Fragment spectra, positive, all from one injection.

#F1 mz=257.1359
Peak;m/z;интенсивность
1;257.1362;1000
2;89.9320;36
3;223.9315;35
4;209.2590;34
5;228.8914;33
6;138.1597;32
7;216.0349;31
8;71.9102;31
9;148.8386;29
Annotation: No confident match or formula. RT = 27.1 min

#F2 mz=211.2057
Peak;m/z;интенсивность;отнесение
1;183.1745;1000;C12H23O+ loss of C2H4
2;109.1012;575;C8H13+
3;127.1118;371;C8H15O+ loss of C6H12
4;57.0702;328;C4H9+
5;123.1169;279;C9H15+ loss of C5H12O
6;95.0856;241;C7H11+
7;97.1013;201;C7H13+
8;83.0856;165;C6H11+
9;137.1326;133;C10H17+ loss of C4H10O
10;69.0700;123;C5H9+
11;69.0336;109;C4H5O+
12;81.0700;104;C6H9+
13;193.1954;102;C14H25+ loss of H2O
14;85.0648;100;C5H9O+
Annotation: Composition C14H27O+; not identified further. RT = 21.9 min

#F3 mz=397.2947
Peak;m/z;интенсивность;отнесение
1;397.2948;1000;C23H41O5+ (precursor)
2;299.2581;246;C18H35O3+ loss of C5H6O2
3;113.0962;229;C7H13O+
4;97.1014;168;C7H13+
5;95.0856;143;C7H11+
6;85.1013;142;C6H13+
7;215.8641;131;
8;83.0855;111;C6H11+
9;109.1013;100;C8H13+
10;81.0699;98;C6H9+
11;69.0701;89;C5H9+
12;253.2525;86;C17H33O+
13;161.1326;77;C12H17+
14;245.2267;61;C18H29+
Annotation: Composition C23H41O5+; not identified further. RT = 23.4 min

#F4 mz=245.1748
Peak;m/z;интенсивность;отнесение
1;245.1750;1000;C13H25O4+ (precursor)
2;163.1482;651;C12H19+ loss of CH6O4
3;181.1588;365;C12H21O+ loss of CH2O2 + H2O
4;173.1327;288;C13H17+ loss of H8O4
5;83.0856;186;C6H11+
6;81.0700;180;C6H9+
7;107.0856;179;C8H11+
8;95.0856;175;C7H11+
9;121.1013;160;C9H13+
10;97.1012;125;C7H13+
11;125.0961;115;C8H13O+
12;135.1169;101;C10H15+
13;97.0649;97;C6H9O+
14;111.0805;94;C7H11O+
Annotation: Putatively Brassylic acid (C13H24O4, [M+H]+): O=C(O)CCCCCCCCCCCC(=O)O Branching and double-bond position are not determined by this spectrum. RT = 22.6 min

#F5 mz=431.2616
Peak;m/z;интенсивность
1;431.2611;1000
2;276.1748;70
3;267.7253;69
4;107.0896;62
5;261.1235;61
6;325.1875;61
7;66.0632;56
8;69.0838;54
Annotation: No confident match or formula. RT = 30.2 min

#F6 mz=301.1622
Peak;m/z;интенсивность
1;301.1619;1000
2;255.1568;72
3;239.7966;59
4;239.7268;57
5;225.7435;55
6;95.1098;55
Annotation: No confident match or formula. RT = 27.3 min

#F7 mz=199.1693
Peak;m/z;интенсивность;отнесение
1;149.1326;1000;C11H17+ loss of CH6O2
2;167.1431;542;C11H19O+ loss of CH4O
3;69.0700;370;C5H9+
4;83.0856;368;C6H11+
5;107.0856;201;C8H11+ loss of C4H12O2
6;121.1012;193;C9H13+ loss of C3H10O2
7;97.0648;168;C6H9O+
8;93.0700;165;C7H9+
9;111.1169;163;
10;199.1696;131;C12H23O2+ (precursor)
11;111.0805;131;C7H11O+ loss of C5H12O
12;81.0700;118;C6H9+
13;109.1013;110;C8H13+ loss of C4H10O2
14;95.0856;107;C7H11+
Annotation: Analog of Dodecanedioic acid (O=C(O)CCCCCCCCCCC(=O)O); mass difference -31.9898, -O2. Ion C12H23O2+, neutral C12H22O2. Probably two oxygens fewer; the site is not known. The link is tentative. RT = 21.7 min

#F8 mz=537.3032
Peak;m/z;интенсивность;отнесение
1;537.3035;1000;C27H46NaO9+ (precursor)
2;477.2817;516;C25H42NaO7+ loss of C2H4O2
3;379.2449;206;C20H36NaO5+
4;217.9110;185;
5;417.2611;169;C23H38NaO5+
6;319.2237;109;C18H32NaO3+
7;223.9137;57;
8;185.8063;55;
9;113.0811;51;
10;314.1847;49;
11;71.9508;44;
Annotation: Likely formula C27H46O9 ([M+Na]+, ion C27H46NaO9+). RT = 23.4 min

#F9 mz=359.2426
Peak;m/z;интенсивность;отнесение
1;189.1120;1000;C9H17O4+
2;203.1280;650;C10H19O4+
3;277.2167;421;C18H29O2+ loss of CH6O4
4;111.0804;408;C7H11O+
5;125.0960;361;C8H13O+
6;157.0859;357;C8H13O3+
7;83.0855;344;C6H11+
8;217.1435;327;C11H21O4+
9;139.0753;253;C8H11O2+
10;139.1116;213;C9H15O+
11;143.1066;156;C8H15O2+
12;107.0856;152;C8H11+
13;97.1011;140;C7H13+
14;263.1639;138;C16H23O3+ loss of C3H12O3
Annotation: Likely formula C19H34O6 ([M+H]+, ion C19H35O6+). Class: Fatty Acyls. RT = 22.2 min

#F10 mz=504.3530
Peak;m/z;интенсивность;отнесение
1;159.0653;1000;C7H11O4+
2;381.2998;658;C23H41O4+
3;265.2527;147;C18H33O+
4;117.0546;54;C5H9O3+
5;95.0856;49;C7H11+
6;441.3227;31;
7;247.2417;27;
8;135.1167;26;
9;304.1797;25;
10;110.0027;25;
11;109.1010;25;
12;107.0855;25;
13;81.0698;22;
14;149.1326;22;
Annotation: Likely formula C26H46O8 ([M+NH4]+, ion C26H50NO8+). RT = 25.6 min

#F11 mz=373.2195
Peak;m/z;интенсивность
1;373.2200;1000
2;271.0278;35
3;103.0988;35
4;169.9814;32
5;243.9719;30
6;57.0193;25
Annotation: Unassigned. RT = 30.9 min

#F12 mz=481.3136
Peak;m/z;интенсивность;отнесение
1;481.3143;1000;C25H46NaO7+ (precursor)
2;421.2918;263;C23H42NaO5+ loss of C2H4O2
3;215.8015;102;
4;150.0604;30;
5;344.9360;30;
6;326.8692;29;
7;396.9773;29;
Annotation: Likely formula C25H46O7 ([M+Na]+, ion C25H46NaO7+). This ion alone may not settle the call. RT = 25.8 min

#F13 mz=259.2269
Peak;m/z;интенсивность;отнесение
1;191.1796;1000;C14H23+ loss of CH8O3
2;209.1903;496;C14H25O+ loss of CH6O2
3;245.1746;483;
4;121.1013;455;C9H13+
5;135.1170;442;C10H15+
6;149.1329;412;
7;163.1481;353;C12H19+ loss of C3H12O3
8;109.1014;342;C8H13+
9;69.0700;319;C5H9+
10;95.0856;285;C7H11+
11;107.0856;279;C8H11+
12;97.0650;251;C6H9O+
13;81.0700;245;C6H9+
14;83.0855;211;C6H11+
Annotation: Likely formula C15H30O3 ([M+H]+, ion C15H31O3+). Class: Fatty Acyls. RT = 23.4 min

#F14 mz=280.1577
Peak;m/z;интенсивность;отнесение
1;126.0220;1000;C2H8NO3S+
2;155.1428;132;C10H19O+
3;149.0230;108;
4;150.0267;72;
5;95.0856;64;C7H11+
6;218.8985;62;
7;71.0856;54;C5H11+
8;57.0700;51;C4H9+
9;183.8250;46;
10;149.9470;43;
11;129.0834;42;
12;135.0153;42;
13;85.1013;41;C6H13+
14;80.0622;39;
Annotation: Likely formula C12H25NO4S ([M+H]+, ion C12H26NO4S+). Class: Fatty Acyls. RT = 33.1 min

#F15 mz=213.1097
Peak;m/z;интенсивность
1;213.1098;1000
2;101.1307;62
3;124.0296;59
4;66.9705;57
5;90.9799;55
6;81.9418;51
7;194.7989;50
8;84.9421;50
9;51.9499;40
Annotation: No confident match or formula. RT = 33.0 min

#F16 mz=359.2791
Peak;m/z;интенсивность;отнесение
1;277.2163;1000;C18H29O2+ loss of C2H10O3
2;249.2210;253;C17H29O+
3;121.1012;235;C9H13+
4;309.2422;230;C19H33O3+ loss of CH6O2
5;135.1170;150;C10H15+
6;95.0857;124;C7H11+
7;161.1324;101;C12H17+
8;259.2057;100;C18H27O+
9;119.0856;94;C9H11+
10;123.1169;89;C9H15+
11;231.2109;89;C17H27+
12;175.1483;85;C13H19+
13;220.7721;85;
14;205.9457;78;
Annotation: Likely formula C20H38O5 ([M+H]+, ion C20H39O5+). Class: Fatty Acyls. RT = 23.5 min

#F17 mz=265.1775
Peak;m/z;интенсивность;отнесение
1;265.1783;1000;C14H26NaO3+ (precursor)
2;95.0857;207;C7H11+
3;81.0700;182;C6H9+
4;109.1012;130;C8H13+
5;135.1169;103;C10H15+
6;67.0544;96;C5H7+
7;107.0858;77;C8H11+
8;93.0699;71;C7H9+
9;123.1169;69;C9H15+
10;233.1900;66;
11;247.1480;65;
12;121.1013;64;C9H13+
13;191.1795;58;C14H23+ loss of H3NaO3
14;233.1536;56;
Annotation: Composition C14H26NaO3+; not identified further. This ion alone may not settle the call. RT = 21.8 min

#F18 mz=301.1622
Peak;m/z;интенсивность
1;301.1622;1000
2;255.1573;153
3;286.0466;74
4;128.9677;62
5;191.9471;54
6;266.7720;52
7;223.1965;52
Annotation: Unknown. RT = 29.8 min

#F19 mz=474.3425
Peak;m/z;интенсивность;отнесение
1;397.2952;1000;C23H41O5+ loss of C2H7NO2
2;159.0653;785;C7H11O4+
3;299.2584;225;C18H35O3+
4;97.1013;122;C7H13+
5;263.2379;81;C18H31O+
6;401.0580;75;
7;218.8765;73;
8;200.1058;73;
9;111.1169;71;C8H15+
10;85.1010;70;C6H13+
11;394.2219;70;
12;433.0830;67;
13;406.9467;64;
14;83.0855;62;C6H11+
Annotation: Likely formula C25H44O7 ([M+NH4]+, ion C25H48NO7+). Class: Glycerolipids. RT = 24.7 min

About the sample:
Source given for the study: environmental samples
Study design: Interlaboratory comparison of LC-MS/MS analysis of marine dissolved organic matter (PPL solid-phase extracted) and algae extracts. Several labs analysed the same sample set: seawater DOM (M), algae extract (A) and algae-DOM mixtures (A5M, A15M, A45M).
Sample metadata: material: marine dissolved organic matter, PPL extract; method: laboratory 24; extract: PPL solid-phase extraction
Data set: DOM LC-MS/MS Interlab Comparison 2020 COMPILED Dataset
